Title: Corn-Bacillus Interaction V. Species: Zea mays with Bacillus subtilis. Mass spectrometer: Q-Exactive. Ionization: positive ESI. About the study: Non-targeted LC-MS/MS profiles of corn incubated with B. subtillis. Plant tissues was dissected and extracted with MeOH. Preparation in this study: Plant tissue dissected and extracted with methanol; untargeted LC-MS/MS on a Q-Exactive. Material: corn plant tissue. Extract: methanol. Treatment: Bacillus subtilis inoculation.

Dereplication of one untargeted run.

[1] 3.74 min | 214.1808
strong (>30%): 81.0700 [C6H9+ (loss of C6H15NO2)] 95.0856 [C7H11+ (loss of C5H13NO2)] 149.9423 157.0260 161.1328 [C12H17+ (loss of 2 H2O + NH3)]
medium (5-30%): 83.0864 [C6H11+ (loss of C6H13NO2)] 84.9601 85.0654 [C5H9O+ (loss of C7H15NO)] 88.0765 97.0655 [C6H9O+ (loss of C6H15NO)] 105.0706 [C8H9+ (loss of C4H15NO2)] 109.1024 119.0865 [C9H11+ (loss of C3H13NO2)] 132.9039 133.1023 137.0972 [C9H13O+ (loss of C3H11NO)] 151.9795 166.0526 169.9908 176.8507 176.9405 179.1445 194.9517 197.1552 198.0516
weak (<5%): 81.8926
Call: Composition C12H24NO2+; not identified further. (p = 0.99)

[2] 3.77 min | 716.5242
strong (>30%): 95.0856 [C7H11+] 575.5031 [C37H67O4+ (loss of C2H8NO4P)] 576.5061
medium (5-30%): 81.0702 [C6H9+] 83.0857 [C6H11+] 85.1022 [C6H13+] 109.1013 [C8H13+] 123.1181 577.5231
weak (<5%): 93.0706 [C7H9+] 97.1019 105.0706 105.8929 119.0357 121.1026 133.1019 135.1183 137.1346 147.1182 148.8190 184.1418 239.2404 263.2391 306.2803 388.1817 447.3559 575.4180
Call: Fragments are those of a phosphatidylethanolamine. Mass fits PE 34:2, C39H74NO8P, as [M+H]+.

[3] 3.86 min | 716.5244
strong (>30%): 575.5029 [C37H67O4+ (loss of C2H8NO4P)] 576.5076
medium (5-30%): 81.0701 [C6H9+] 83.0864 [C6H11+] 85.1020 [C6H13+] 95.0856 [C7H11+] 97.1018 [C7H13+] 109.1024 123.1185 575.4197 577.5214 [C37H69O4+ (loss of C2H6NO4P)]
weak (<5%): 79.0457 79.0550 93.0707 [C7H9+] 107.0863 121.1022 137.1338 161.1343 239.2427 271.0336 306.2843 313.2723 438.6886
Call: Lipid: PE 34:2 (C39H74NO8P, [M+H]+).

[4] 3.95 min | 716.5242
strong (>30%): 575.5032 [C37H67O4+ (loss of C2H8NO4P)] 576.5070
medium (5-30%): 81.0701 [C6H9+] 85.1020 [C6H13+] 95.0857 [C7H11+] 109.1014 [C8H13+] 123.1185 577.5228 [C37H69O4+ (loss of C2H6NO4P)]
weak (<5%): 79.0551 [C6H7+] 83.0863 [C6H11+] 93.0704 97.1017 107.0863 115.8373 119.0863 121.1022 137.1339 263.2395 306.2799 313.2773 413.6611 517.4562
Call: [M+H]+ of PE 34:2, C39H74NO8P (rule-based lipid annotation).

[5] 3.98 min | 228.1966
strong (>30%): 81.0700 [C6H9+ (loss of C7H17NO2)] 83.0857 [C6H11+ (loss of C7H15NO2)] 95.0856 [C7H11+ (loss of C6H15NO2)] 109.1013 [C8H13+ (loss of C5H13NO2)] 175.1483 [C13H19+ (loss of 2 H2O + NH3)]
medium (5-30%): 84.9605 93.0704 [C7H9+ (loss of C6H17NO2)] 97.0655 [C6H9O+ (loss of C7H17NO)] 97.1014 [C7H13+ (loss of C6H13NO2)] 105.0705 [C8H9+ (loss of C5H17NO2)] 119.0871 121.1025 123.1178 [C9H15+ (loss of C4H11NO2)] 128.9516 133.1030 137.0974 147.1182 149.1343 151.1492 [C11H19+ (loss of C2H7NO2)] 163.9428 163.9659 170.0836 176.1532 181.9532 193.1613 211.1721 212.0672 228.1997
Call: Composition C13H26NO2+; not identified further. Class: Fatty Acyls. (p = 1.00)

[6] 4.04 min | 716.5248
strong (>30%): 575.5038 [C37H67O4+ (loss of C2H8NO4P)] 576.5076
medium (5-30%): 81.0700 [C6H9+] 83.0865 [C6H11+] 85.1021 [C6H13+] 93.0706 [C7H9+] 95.0856 [C7H11+] 109.1013 [C8H13+] 123.1183
weak (<5%): 79.0552 97.1021 [C7H13+] 119.0862 239.2401 263.2398 275.0296 306.2799 332.7990 339.8113 408.2591 414.3293 577.5172 [C37H69O4+ (loss of C2H6NO4P)]
Call: Level 3: PE 34:2 | C39H74NO8P | [M+H]+. Only the total of carbons and double bonds is known.

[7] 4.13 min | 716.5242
strong (>30%): 95.0855 [C7H11+] 575.5041 [C37H67O4+ (loss of C2H8NO4P)] 576.5065
medium (5-30%): 81.0701 [C6H9+] 83.0865 [C6H11+] 85.1021 [C6H13+] 93.0710 109.1024 123.1182
weak (<5%): 82.0737 96.0899 97.1019 105.0704 107.0864 121.1022 [C9H13+] 133.1029 135.1179 137.1344 147.1176 239.2397 263.2406 306.2815 313.2803 447.3553 577.5220
Call: Fragments are those of a phosphatidylethanolamine. Mass fits PE 34:2, C39H74NO8P, as [M+H]+.

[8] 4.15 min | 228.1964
strong (>30%): 81.0701 [C6H9+ (loss of C7H17NO2)] 83.0858 [C6H11+ (loss of C7H15NO2)] 95.0856 [C7H11+ (loss of C6H15NO2)] 109.1014 [C8H13+ (loss of C5H13NO2)] 175.1483 [C13H19+ (loss of 2 H2O + NH3)]
medium (5-30%): 84.9604 91.0548 [C7H7+ (loss of C6H19NO2)] 93.0708 [C7H9+ (loss of C6H17NO2)] 96.0896 97.0658 [C6H9O+ (loss of C7H17NO)] 97.1013 [C7H13+ (loss of C6H13NO2)] 111.0810 [C7H11O+ (loss of C6H15NO)] 119.0869 123.0818 123.1184 133.1012 [C10H13+ (loss of C3H13NO2)] 137.0974 147.1189 151.1500 163.9427 170.0830 176.1537 181.9533 193.1589 [C13H21O+ (loss of H2O + NH3)] 211.1720 228.1989
weak (<5%): 105.0707 [C8H9+ (loss of C5H17NO2)] 110.1054
Call: Composition C13H26NO2+; not identified further. Class: Fatty Acyls. (p = 1.00)

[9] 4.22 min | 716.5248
strong (>30%): 95.0856 [C7H11+] 575.5038 [C37H67O4+ (loss of C2H8NO4P)] 576.5073
medium (5-30%): 81.0701 [C6H9+] 83.0865 [C6H11+] 85.1022 [C6H13+] 97.1022 [C7H13+] 109.1013 [C8H13+] 121.1027 123.1181 577.5127
weak (<5%): 79.0550 80.9485 91.0553 93.0706 107.0865 119.0864 135.1181 137.1336 157.0886 161.1346 239.2405 241.2041 306.2830 447.3571 630.0732 655.1205
Call: Level 3: PE 34:2 | C39H74NO8P | [M+H]+.

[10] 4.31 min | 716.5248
strong (>30%): 575.5045 [C37H67O4+ (loss of C2H8NO4P)] 576.5070
medium (5-30%): 81.0700 [C6H9+] 83.0864 [C6H11+] 85.1021 [C6H13+] 93.0711 95.0856 [C7H11+] 109.1012 [C8H13+] 577.5228 [C37H69O4+ (loss of C2H6NO4P)]
weak (<5%): 79.0549 93.0654 97.1021 107.0861 121.1023 123.1182 125.1346 133.1024 135.1181 137.1339 161.1338 239.2402 263.2398 418.8252 447.3558 478.4635 551.6177
Call: [M+H]+ of PE 34:2, C39H74NO8P (rule-based lipid annotation).

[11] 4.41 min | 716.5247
strong (>30%): 575.5037 [C37H67O4+ (loss of C2H8NO4P)] 576.5078
medium (5-30%): 81.0701 [C6H9+] 83.0859 [C6H11+] 93.0709 [C7H9+] 95.0856 [C7H11+] 107.0866 [C8H11+] 109.1014 [C8H13+] 123.1170 [C9H15+]
weak (<5%): 79.0551 85.1018 [C6H13+] 97.1021 111.1184 111.9759 119.0869 121.1019 123.1104 137.1333 169.1788 239.2399 263.2401 306.2834 313.2771 447.3526 575.4184 577.5144
Call: phosphatidylethanolamine; PE 34:2; C39H74NO8P; [M+H]+.

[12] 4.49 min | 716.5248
strong (>30%): 575.5034 [C37H67O4+ (loss of C2H8NO4P)] 576.5075
medium (5-30%): 81.0702 [C6H9+] 83.0865 [C6H11+] 85.1015 [C6H13+] 95.0856 [C7H11+] 97.1018 [C7H13+] 109.1014 [C8H13+] 121.1026 123.1171 [C9H15+] 577.5236
weak (<5%): 79.0550 93.0705 96.0900 105.0704 107.0861 111.1177 119.0860 133.1026 135.1182 149.1340 186.1363 239.2378 263.2389 282.2802 306.2807 313.2752 447.3525
Call: Lipid: PE 34:2 (C39H74NO8P, [M+H]+).

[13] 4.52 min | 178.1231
strong (>30%): 119.0492 [C8H7O+ (loss of C3H9N)] 178.1227 [C11H16NO+ (precursor)]
medium (5-30%): 91.0543 [C7H7+ (loss of C4H9NO)] 97.9914 116.0020 150.0551
weak (<5%): 88.0216 92.0576 95.0492 [C6H7O+ (loss of C5H9N)] 113.9632 120.0525 121.0652 122.0600 [C7H8NO+ (loss of C4H8)] 128.9513 134.0126 135.0315 141.0549 151.0588 151.0754 165.0422
Call: Composition C11H16NO+; not identified further. (p = 0.96)

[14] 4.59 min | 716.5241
strong (>30%): 95.0856 [C7H11+] 575.5038 [C37H67O4+ (loss of C2H8NO4P)] 576.5081
medium (5-30%): 81.0701 [C6H9+] 83.0865 [C6H11+] 85.1020 [C6H13+] 93.0705 [C7H9+] 97.1019 [C7H13+] 109.1013 [C8H13+] 123.1184 577.5253
weak (<5%): 79.0549 91.0549 110.1059 111.1174 119.0342 119.0865 121.1021 133.1023 135.1183 137.1336 143.9344 239.2398 263.2392 277.1102 306.2811 329.7635 447.3517
Call: PE 34:2, C39H74NO8P, [M+H]+; phosphatidylethanolamine by its class-specific fragments.

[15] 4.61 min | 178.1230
strong (>30%): 119.0493 [C8H7O+ (loss of C3H9N)] 178.1228 [C11H16NO+ (precursor)]
medium (5-30%): 91.0543 [C7H7+ (loss of C4H9NO)] 97.9914 116.0020 150.0552
weak (<5%): 88.0218 92.0576 95.0492 [C6H7O+ (loss of C5H9N)] 120.0526 121.0652 122.0601 [C7H8NO+ (loss of C4H8)] 134.0125 135.0317 141.0546 151.0589 155.9748
Call: Composition C11H16NO+; not identified further. (p = 0.96)

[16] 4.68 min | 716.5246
strong (>30%): 575.5041 [C37H67O4+ (loss of C2H8NO4P)] 576.5071
medium (5-30%): 81.0701 [C6H9+] 83.0864 [C6H11+] 85.1021 [C6H13+] 93.0709 [C7H9+] 95.0855 [C7H11+] 97.1021 [C7H13+] 109.1026 121.1027 123.1170 [C9H15+] 306.2808 [C20H36NO+] 577.5253
weak (<5%): 79.0549 82.0741 107.0864 111.1175 133.1024 135.1182 137.1342 147.1189 149.1345 173.1356 239.2403 263.2397 373.2443 447.3524 667.8631
Call: [M+H]+ of PE 34:2, C39H74NO8P (rule-based lipid annotation).

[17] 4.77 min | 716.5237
strong (>30%): 575.5037 [C37H67O4+ (loss of C2H8NO4P)] 576.5068
medium (5-30%): 81.0701 [C6H9+] 83.0858 [C6H11+] 85.1013 [C6H13+] 93.0709 [C7H9+] 95.0856 [C7H11+] 97.1023 107.0865 [C8H11+] 109.1012 [C8H13+] 123.1172 [C9H15+] 137.1338 306.2834 577.5129
weak (<5%): 79.0548 96.0897 105.0709 121.1020 133.1022 147.1183 163.1505 175.1498 239.2386 263.2398 319.2712 337.2798 447.3513 461.2024
Call: phosphatidylethanolamine; PE 34:2; C39H74NO8P; [M+H]+.

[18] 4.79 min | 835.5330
strong (>30%): 81.0703 [C6H9+] 95.0856 [C7H11+] 575.5040 [C37H67O4+] 576.5063
medium (5-30%): 78.1124 79.0550 [C6H7+] 83.0862 [C6H11+] 85.1018 [C6H13+] 109.1020 [C8H13+] 123.1179 [C9H15+] 577.5168 [C37H69O4+]
Call: Ion C43H80O13P+, likely [M+H]+ of C43H79O13P; structure open. Class: Glycerophospholipids. (p = 0.96)

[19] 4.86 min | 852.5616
strong (>30%): 575.5035 [C37H67O4+] 576.5060
medium (5-30%): 81.0701 [C6H9+] 83.0862 [C6H11+] 95.0865 [C7H11+] 109.1023 [C8H13+] 577.5194 [C37H69O4+]
weak (<5%): 85.1019 93.0708 97.1021 123.1178 135.1170 146.9088 163.1497 473.1179
Call: Fragments are those of a phosphatidylinositol. Mass fits PI 34:2, C43H79O13P, as [M+NH4]+. Sum composition; the individual chains are not resolved.

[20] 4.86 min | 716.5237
strong (>30%): 575.5036 [C37H67O4+ (loss of C2H8NO4P)] 576.5073
medium (5-30%): 79.0551 [C6H7+] 81.0701 [C6H9+] 83.0857 [C6H11+] 85.1014 [C6H13+] 93.0707 [C7H9+] 95.0856 [C7H11+] 97.1012 [C7H13+] 109.1013 [C8H13+] 121.1014 [C9H13+] 123.1170 [C9H15+] 577.5119
weak (<5%): 96.0890 102.0683 107.0866 133.1021 135.1182 137.1342 146.0952 149.1338 175.1507 239.2405 263.2411 306.2834 313.2791 447.3544 575.4202
Call: [M+H]+ of PE 34:2, C39H74NO8P (rule-based lipid annotation).

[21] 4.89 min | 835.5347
strong (>30%): 81.0701 [C6H9+] 95.0857 [C7H11+] 575.5039 [C37H67O4+] 576.5068
medium (5-30%): 83.0866 85.1020 [C6H13+] 93.0705 [C7H9+] 97.1018 [C7H13+] 109.1022 [C8H13+] 123.1175 [C9H15+] 577.5212 [C37H69O4+]
weak (<5%): 79.0549 91.0550 107.0862 124.9695 133.1023 147.1185 260.7313 289.2036 313.2782 447.3504 464.3155 544.6917 785.5842
Call: Ion C43H80O13P+, likely [M+H]+ of C43H79O13P; structure open. (p = 0.96)

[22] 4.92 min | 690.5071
strong (>30%): 81.0708 [C6H9+] 95.0855 [C7H11+] 575.5051 576.5069
medium (5-30%): 83.0864 [C6H11+] 85.1020 [C6H13+] 89.0602 97.1024 102.0686 107.0861 [C8H11+] 109.1021 [C8H13+] 117.0924 121.1026 123.1179 [C9H15+] 135.1180 146.0952 150.0787 152.0579 155.0126 190.1223 [C12H16NO+] 549.4958 577.5243 578.5332
weak (<5%): 259.3103 324.1466
Call: Composition C37H73NO8P+; not identified further. Class: Glycerophospholipids. (p = 0.96)
